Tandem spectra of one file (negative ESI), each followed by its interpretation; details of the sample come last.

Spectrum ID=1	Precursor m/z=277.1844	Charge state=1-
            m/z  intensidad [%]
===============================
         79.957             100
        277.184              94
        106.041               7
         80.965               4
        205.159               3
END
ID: Likely formula C14H30O3S ([M-H]-, ion C14H29O3S-). Class: Organic sulfonic acids and derivatives. RT 1.4 min. Collision energy 77.
Possible structures for C14H30O3S [M-H]- (probability): tetradecane-1-sulfonic acid, CCCCCCCCCCCCCCS(=O)(=O)O 46% | tetradecane-6-sulfonic acid, CCCCCCCCC(CCCCC)S(=O)(=O)O 3% | tetradecane-5-sulfonic acid, CCCCCCCCCC(CCCC)S(=O)(=O)O 3% | none of these 48%

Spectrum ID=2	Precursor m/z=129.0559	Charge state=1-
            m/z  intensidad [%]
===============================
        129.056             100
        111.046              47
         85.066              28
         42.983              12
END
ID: The ion is C6H9O3-. RT 3.3 min. Collision energy 77.
Assigned peaks: 129.056: C6H9O3- (precursor) | 111.046: C6H7O2- loss of H2O | 85.066: C5H9O- loss of CO2

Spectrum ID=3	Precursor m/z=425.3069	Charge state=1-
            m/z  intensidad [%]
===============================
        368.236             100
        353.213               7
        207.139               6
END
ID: Likely formula C28H42O3 ([M-H]-, ion C28H41O3-). RT 0.7 min. Collision energy 77.
Possible structures for C28H42O3 [M-H]- (probability): CC(C)(C)c1cc(O)cc(C(C)(C)C)c1Oc1c(C(C)(C)C)cc(O)cc1C(C)(C)C 11% | CC(C)(C)c1cc(Oc2cc(C(C)(C)C)c(O)c(C(C)(C)C)c2)cc(C(C)(C)C)c1O 8% | CC(C)(C)c1cc(Oc2cc(C(C)(C)C)c(O)cc2C(C)(C)C)c(C(C)(C)C)cc1O 4% | 3,5-dibutyl-4-(2,6-dibutyl-4-hydroxyphenoxy)phenol, CCCCc1cc(O)cc(CCCC)c1Oc1c(CCCC)cc(O)cc1CCCC 4% | none of these 73%
Assigned peaks: 368.236: C24H32O3-• | 353.213: C23H29O3- loss of C5H12 | 207.139: C13H19O2-

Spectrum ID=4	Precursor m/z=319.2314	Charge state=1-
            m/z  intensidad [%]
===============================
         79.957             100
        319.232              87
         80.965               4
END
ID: Likely formula C17H36O3S ([M-H]-, ion C17H35O3S-). RT 0.7 min. Collision energy 77.
Possible structures for C17H36O3S [M-H]- (probability): heptadecane-1-sulfonic acid, CCCCCCCCCCCCCCCCCS(=O)(=O)O 10% | none of these 90%
Assigned peaks: 319.232: C17H35O3S- (precursor) | 80.965: HO3S-

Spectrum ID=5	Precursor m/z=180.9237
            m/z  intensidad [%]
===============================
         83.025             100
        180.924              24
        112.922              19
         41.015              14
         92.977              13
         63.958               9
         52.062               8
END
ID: Unassigned. RT 5.3 min. Collision energy 77.

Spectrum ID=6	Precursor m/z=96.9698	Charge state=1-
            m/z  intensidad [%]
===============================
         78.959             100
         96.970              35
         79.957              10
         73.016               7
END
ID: The ion is CH2ClO3-. RT 17.1 min. Collision energy 77.
Possible structures for CH3ClO3 [M-H]- (probability): chloromethanetriol, OC(O)(O)Cl 27% | none of these 73%
Assigned peaks: 96.970: CH2ClO3- (precursor) | 78.959: CClO2- loss of H2O

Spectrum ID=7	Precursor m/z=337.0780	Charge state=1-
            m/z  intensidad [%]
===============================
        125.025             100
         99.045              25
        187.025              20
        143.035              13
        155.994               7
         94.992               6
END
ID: Likely formula C12H18O11 ([M-H]-, ion C12H17O11-). RT 14.1 min. Collision energy 77.
Possible structures for C12H18O11 [M-H]- (probability): O=C(O)CC(CC(=O)O)(CC(=O)O)OC1OCC(O)C(O)C1O (in silico) 15% | none of these 85%
Assigned peaks: 187.025: C7H7O6- | 143.035: C6H7O4- | 125.025: C6H5O3- | 99.045: C5H7O2-

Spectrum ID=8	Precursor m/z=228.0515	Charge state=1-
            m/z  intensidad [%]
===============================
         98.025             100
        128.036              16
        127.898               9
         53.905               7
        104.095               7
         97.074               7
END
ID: Likely formula C9H11NO6 ([M-H]-, ion C9H10NO6-). Class: Carboxylic acids and derivatives. RT 14.6 min. Collision energy 77.
Possible structures for C9H11NO6 [M-H]- (probability): 2-(2,5-dioxopyrrolidin-1-yl)pentanedioic acid, O=C(O)CCC(C(=O)O)N1C(=O)CCC1=O 48% | none of these 52%
Assigned peaks: 128.036: C5H6NO3- | 98.025: C4H4NO2-

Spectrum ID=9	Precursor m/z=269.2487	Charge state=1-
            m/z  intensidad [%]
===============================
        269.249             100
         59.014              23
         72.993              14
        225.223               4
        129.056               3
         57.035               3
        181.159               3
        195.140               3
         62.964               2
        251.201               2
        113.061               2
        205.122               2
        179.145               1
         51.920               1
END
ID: The ion is C17H33O2-. Possibly formed in the source. RT 0.9 min. Collision energy 77.
Assigned peaks: 269.249: C17H33O2- (precursor) | 225.223: C15H29O- loss of C2H4O | 181.159: C12H21O- loss of C5H12O | 113.061: C6H9O2- | 59.014: C2H3O2- | 57.035: C3H5O-

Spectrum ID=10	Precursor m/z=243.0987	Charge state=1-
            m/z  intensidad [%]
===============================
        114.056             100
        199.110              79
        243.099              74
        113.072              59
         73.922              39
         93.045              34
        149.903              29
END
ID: Likely formula C10H16N2O5 ([M-H]-, ion C10H15N2O5-). Class: Carboxylic acids and derivatives. RT 12.2 min. Collision energy 77.
Possible structures for C10H16N2O5 [M-H]- (probability): Prolylglutamic acid, O=C(O)CCC(NC(=O)C1CCCN1)C(=O)O 48% | Glu-Pro, NC(CCC(=O)O)C(=O)N1CCCC1C(=O)O 4% | none of these 48%
Assigned peaks: 243.099: C10H15N2O5- (precursor) | 114.056: C5H8NO2- | 113.072: C5H9N2O- | 93.045: C5H5N2-

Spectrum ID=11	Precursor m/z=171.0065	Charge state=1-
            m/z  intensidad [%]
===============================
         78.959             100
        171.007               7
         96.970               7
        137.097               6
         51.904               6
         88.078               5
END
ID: Likely formula C3H9O6P ([M-H]-, ion C3H8O6P-). RT 12.0 min. Collision energy 77.
Possible structures for C3H9O6P [M-H]- (probability): Glycerol 3-phosphate, O=P(O)(O)OCC(O)CO 41% | Glycerol 2-phosphate, O=P(O)(O)OC(CO)CO 24% | 1,1-dihydroxypropan-2-yl dihydrogen phosphate, CC(OP(=O)(O)O)C(O)O 6% | none of these 29%
Assigned peaks: 171.007: C3H8O6P- (precursor) | 96.970: H2O4P- loss of C3H6O2 | 78.959: O3P- loss of C3H8O3

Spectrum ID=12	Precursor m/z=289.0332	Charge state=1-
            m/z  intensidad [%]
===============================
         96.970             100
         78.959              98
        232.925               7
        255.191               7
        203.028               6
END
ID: Likely formula C7H15O10P ([M-H]-, ion C7H14O10P-). Class: Organooxygen compounds. RT 13.0 min. Collision energy 77.
Possible structures for C7H15O10P [M-H]- (probability): O=C(C(O)C(O)CO)C(O)C(O)COP(=O)(O)O 29% | O=P(O)(O)OCC1(O)OC(CO)C(O)C(O)C1O 9% | glycero-manno-heptose 7-phosphate, O=P(O)(O)OCC(O)C1OC(O)C(O)C(O)C1O 6% | glycero-manno-heptose 1-phosphate, O=P(O)(O)OC1OC(C(O)CO)C(O)C(O)C1O 4% | none of these 52%
Assigned peaks: 96.970: H2O4P- | 78.959: O3P-

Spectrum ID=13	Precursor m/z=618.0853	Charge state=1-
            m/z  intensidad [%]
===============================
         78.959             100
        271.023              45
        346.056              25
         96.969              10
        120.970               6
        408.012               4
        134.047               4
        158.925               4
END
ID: The ion is C17H26N5O16P2-. Class: Purine nucleotides. RT 12.7 min. Collision energy 77.
Assigned peaks: 271.023: C7H12O9P- | 134.047: C5H4N5- | 120.970: C2H2O4P- | 96.969: H2O4P- | 78.959: O3P-

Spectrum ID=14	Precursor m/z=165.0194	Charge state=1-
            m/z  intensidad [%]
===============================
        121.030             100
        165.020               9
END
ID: Likely formula C8H6O4 ([M-H]-, ion C8H5O4-). RT 6.8 min. Collision energy 77.
Possible structures for C8H6O4 [M-H]- (probability): Terephthalic acid, O=C(O)c1ccc(C(=O)O)cc1 30% | none of these 70%
Assigned peaks: 165.020: C8H5O4- (precursor) | 121.030: C7H5O2- loss of CO2

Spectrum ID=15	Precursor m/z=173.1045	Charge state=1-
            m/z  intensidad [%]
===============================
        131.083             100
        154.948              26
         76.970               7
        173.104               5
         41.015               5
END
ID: The ion is C6H13N4O2-. Class: Carboxylic acids and derivatives. RT 14.3 min. Collision energy 77.
Assigned peaks: 173.104: C6H13N4O2- (precursor) | 131.083: C5H11N2O2- loss of CH2N2

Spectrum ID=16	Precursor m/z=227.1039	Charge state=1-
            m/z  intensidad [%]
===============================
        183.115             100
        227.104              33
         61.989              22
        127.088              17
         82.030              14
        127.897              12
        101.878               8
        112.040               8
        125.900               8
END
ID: The ion is C10H15N2O4-. Class: Carboxylic acids and derivatives. RT 5.0 min. Collision energy 77.
Assigned peaks: 227.104: C10H15N2O4- (precursor) | 183.115: C9H15N2O2- loss of CO2 | 127.088: C6H11N2O- | 112.040: C5H6NO2- | 82.030: C4H4NO-

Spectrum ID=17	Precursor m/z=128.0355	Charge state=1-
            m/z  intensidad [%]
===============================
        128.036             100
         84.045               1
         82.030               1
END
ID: The ion is C5H6NO3-. Class: Carboxylic acids and derivatives. RT 7.6 min. Collision energy 77.
Assigned peaks: 128.036: C5H6NO3- (precursor) | 84.045: C4H6NO- loss of CO2 | 82.030: C4H4NO- loss of CH2O2

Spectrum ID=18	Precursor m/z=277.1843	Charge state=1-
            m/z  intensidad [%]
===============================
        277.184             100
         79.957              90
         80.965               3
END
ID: Likely formula C14H30O3S ([M-H]-, ion C14H29O3S-). Class: Organic sulfonic acids and derivatives. RT 0.8 min. Collision energy 77.
Possible structures for C14H30O3S [M-H]- (probability): tetradecane-1-sulfonic acid, CCCCCCCCCCCCCCS(=O)(=O)O 46% | tetradecane-6-sulfonic acid, CCCCCCCCC(CCCCC)S(=O)(=O)O 3% | tetradecane-5-sulfonic acid, CCCCCCCCCC(CCCC)S(=O)(=O)O 3% | none of these 48%

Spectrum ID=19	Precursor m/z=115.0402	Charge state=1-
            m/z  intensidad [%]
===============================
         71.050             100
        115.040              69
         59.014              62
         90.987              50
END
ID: Likely formula C5H8O3 ([M-H]-, ion C5H7O3-). RT 8.6 min. Collision energy 77.
Possible structures for C5H8O3 [M-H]- (probability): 5-oxopentanoate, O=CCCCC(=O)O 33% | 4-hydroxypent-2-enoic acid, CC(O)C=CC(=O)O 14% | alpha-Ketoisovaleric acid, CC(C)C(=O)C(=O)O 5% | none of these 48%
Assigned peaks: 115.040: C5H7O3- (precursor) | 71.050: C4H7O- loss of CO2 | 59.014: C2H3O2- loss of C3H4O

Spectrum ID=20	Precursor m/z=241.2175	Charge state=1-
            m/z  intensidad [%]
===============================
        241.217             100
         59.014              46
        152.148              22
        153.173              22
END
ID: The ion is C15H29O2-. RT 4.0 min. Collision energy 77.
Possible structures for C15H30O2 [M-H]- (probability): Tridecyl acetate, CCCCCCCCCCCCCOC(C)=O 7% | 11-methyldodecyl acetate, CC(=O)OCCCCCCCCCCC(C)C 4% | tridecan-5-yl acetate, CCCCCCCCC(CCCC)OC(C)=O 3% | none of these 86%
Assigned peaks: 241.217: C15H29O2- (precursor) | 59.014: C2H3O2-

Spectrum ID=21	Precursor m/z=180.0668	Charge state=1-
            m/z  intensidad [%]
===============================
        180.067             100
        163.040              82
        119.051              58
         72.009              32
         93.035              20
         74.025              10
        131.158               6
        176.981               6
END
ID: Neutral formula C9H11NO3 ([M-H]-); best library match Tyrosine, SMILES NC(Cc1ccc(O)cc1)C(=O)O. Compound class: Organic acids and derivatives / Carboxylic acids and derivatives. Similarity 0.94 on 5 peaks. RT 7.5 min. Collision energy 77.
Assigned peaks: 180.067: C9H10NO3- (precursor) | 163.040: C9H7O3- loss of NH3 | 119.051: C8H7O- loss of CH3NO2 | 93.035: C6H5O- (piece *c1ccc(O)cc1) | 74.025: C2H4NO2- glycinate | 72.009: C2H2NO2-

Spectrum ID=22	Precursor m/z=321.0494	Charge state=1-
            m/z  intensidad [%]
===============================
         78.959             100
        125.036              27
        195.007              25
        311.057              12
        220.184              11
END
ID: The ion is C10H14N2O8P-. Class: Pyrimidine nucleotides. RT 10.3 min. Collision energy 77.
Assigned peaks: 195.007: C5H8O6P- | 125.036: C5H5N2O2- | 78.959: O3P-

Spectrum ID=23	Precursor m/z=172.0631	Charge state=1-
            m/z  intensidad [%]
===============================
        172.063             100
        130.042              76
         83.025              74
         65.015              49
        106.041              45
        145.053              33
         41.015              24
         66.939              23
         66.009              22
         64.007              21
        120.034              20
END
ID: Likely formula C8H7N5 ([M-H]-, ion C8H6N5-). RT 1.5 min. Collision energy 77.
Possible structures for C8H7N5 [M-H]- (probability): 2,6-diamino-4-methylpyridine-3,5-dicarbonitrile, Cc1c(C#N)c(N)nc(N)c1C#N 18% | none of these 82%
Assigned peaks: 172.063: C8H6N5- (precursor) | 145.053: C7H5N4- loss of HCN | 130.042: C7H4N3- loss of CH2N2 | 106.041: C5H4N3- loss of C3H2N2 | 65.015: C3HN2- | 64.007: C3N2-•

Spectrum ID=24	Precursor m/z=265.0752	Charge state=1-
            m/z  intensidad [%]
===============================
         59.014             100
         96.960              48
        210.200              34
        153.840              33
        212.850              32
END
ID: The ion is C10H17O6S-. RT 16.1 min. Collision energy 77.
Assigned peaks: 96.960: HO4S- | 59.014: C2H3O2-

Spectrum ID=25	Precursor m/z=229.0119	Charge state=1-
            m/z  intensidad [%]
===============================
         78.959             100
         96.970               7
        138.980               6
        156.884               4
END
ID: Likely formula C5H11O8P ([M-H]-, ion C5H10O8P-). RT 12.0 min. Collision energy 77.
Possible structures for C5H11O8P [M-H]- (probability): Ribose-5-phosphate, O=CC(O)C(O)C(O)COP(=O)(O)O 30% | Ribose 5-phosphate, O=P(O)(O)OCC1OC(O)C(O)C1O 10% | ribose 1-phosphate, O=P(O)(O)OC1OC(CO)C(O)C1O 8% | O=CC(OP(=O)(O)O)C(O)C(O)CO 4% | none of these 48%
Assigned peaks: 138.980: C2H4O5P- loss of C3H6O3 | 96.970: H2O4P- | 78.959: O3P-

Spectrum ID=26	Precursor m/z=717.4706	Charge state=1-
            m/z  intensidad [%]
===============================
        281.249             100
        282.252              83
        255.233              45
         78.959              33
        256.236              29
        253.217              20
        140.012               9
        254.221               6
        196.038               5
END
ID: The ion is C38H70O10P-. Class: Glycerophospholipids. RT 1.6 min. Collision energy 77.
Assigned peaks: 281.249: C18H33O2- | 255.233: C16H31O2- | 253.217: C16H29O2- | 78.959: O3P-

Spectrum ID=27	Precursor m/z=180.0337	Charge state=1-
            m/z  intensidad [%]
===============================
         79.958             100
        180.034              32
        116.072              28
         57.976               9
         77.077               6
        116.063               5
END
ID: Likely formula C5H11NO4S ([M-H]-, ion C5H10NO4S-). RT 1.8 min. Collision energy 77.
Possible structures for C5H11NO4S [M-H]- (probability): diethylamino(oxo)methanesulfonic acid, CCN(CC)C(=O)S(=O)(=O)O 16% | CC(C)C(N)C(=O)S(=O)(=O)O (in silico) 8% | Acamprosate, CC(=O)NCCCS(=O)(=O)O 7% | none of these 69%
Assigned peaks: 180.034: C5H10NO4S- (precursor) | 116.072: C5H10NO2- loss of O2S | 57.976: CNS-

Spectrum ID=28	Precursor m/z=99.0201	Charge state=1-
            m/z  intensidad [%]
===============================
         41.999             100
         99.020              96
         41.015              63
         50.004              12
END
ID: The ion is C3H3N2O2-. RT 1.4 min. Collision energy 77.
Possible structures for C3H4N2O2 [M-H]- (probability): Hydantoin, O=C1CNC(=O)N1 10% | none of these 90%
Assigned peaks: 99.020: C3H3N2O2- (precursor) | 41.999: CNO- loss of C2H3NO

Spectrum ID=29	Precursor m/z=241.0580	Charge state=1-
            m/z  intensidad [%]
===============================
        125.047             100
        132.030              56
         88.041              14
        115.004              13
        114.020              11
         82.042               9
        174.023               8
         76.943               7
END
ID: Likely formula C8H10N4O5 ([M-H]-, ion C8H9N4O5-). Class: Carboxylic acids and derivatives. RT 13.4 min. Collision energy 77.
Possible structures for C8H10N4O5 [M-H]- (probability): 2-[[2-(1,2,4-triazol-1-yl)acetyl]amino]butanedioic acid, O=C(O)CC(NC(=O)Cn1cncn1)C(=O)O 38% | 2-[[2-(triazol-1-yl)acetyl]amino]butanedioic acid, O=C(O)CC(NC(=O)Cn1ccnn1)C(=O)O 4% | none of these 58%
Assigned peaks: 132.030: C4H6NO4- | 125.047: C4H5N4O- | 115.004: C4H3O4- | 114.020: C4H4NO3- | 88.041: C3H6NO2- | 82.042: C3H4N3-

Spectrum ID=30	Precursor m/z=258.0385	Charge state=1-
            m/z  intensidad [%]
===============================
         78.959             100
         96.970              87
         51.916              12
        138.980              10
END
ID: Likely formula C6H14NO8P ([M-H]-, ion C6H13NO8P-). RT 13.6 min. Collision energy 77.
Possible structures for C6H14NO8P [M-H]- (probability): Glucosamine 6-phosphate, NC1C(O)OC(COP(=O)(O)O)C(O)C1O 28% | NC(C=O)C(O)C(O)C(O)COP(=O)(O)O 10% | NC1OC(COP(=O)(O)O)C(O)C(O)C1O 5% | none of these 57%
Assigned peaks: 138.980: C2H4O5P- | 96.970: H2O4P- | 78.959: O3P-

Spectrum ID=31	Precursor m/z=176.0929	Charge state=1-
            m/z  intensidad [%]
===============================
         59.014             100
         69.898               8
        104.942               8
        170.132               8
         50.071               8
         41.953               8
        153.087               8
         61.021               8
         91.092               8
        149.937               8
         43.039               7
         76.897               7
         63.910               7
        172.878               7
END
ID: The ion is C7H14NO4-. RT 5.9 min. Collision energy 77.
Assigned peaks: 59.014: C2H3O2-

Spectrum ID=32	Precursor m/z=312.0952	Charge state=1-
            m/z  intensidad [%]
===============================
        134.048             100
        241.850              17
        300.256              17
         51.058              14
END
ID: The ion is C11H14N5O6-. RT 2.5 min. Collision energy 77.
Assigned peaks: 134.048: C5H4N5-

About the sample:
Instrument: Thermo Orbitrap Exploris 240
Sample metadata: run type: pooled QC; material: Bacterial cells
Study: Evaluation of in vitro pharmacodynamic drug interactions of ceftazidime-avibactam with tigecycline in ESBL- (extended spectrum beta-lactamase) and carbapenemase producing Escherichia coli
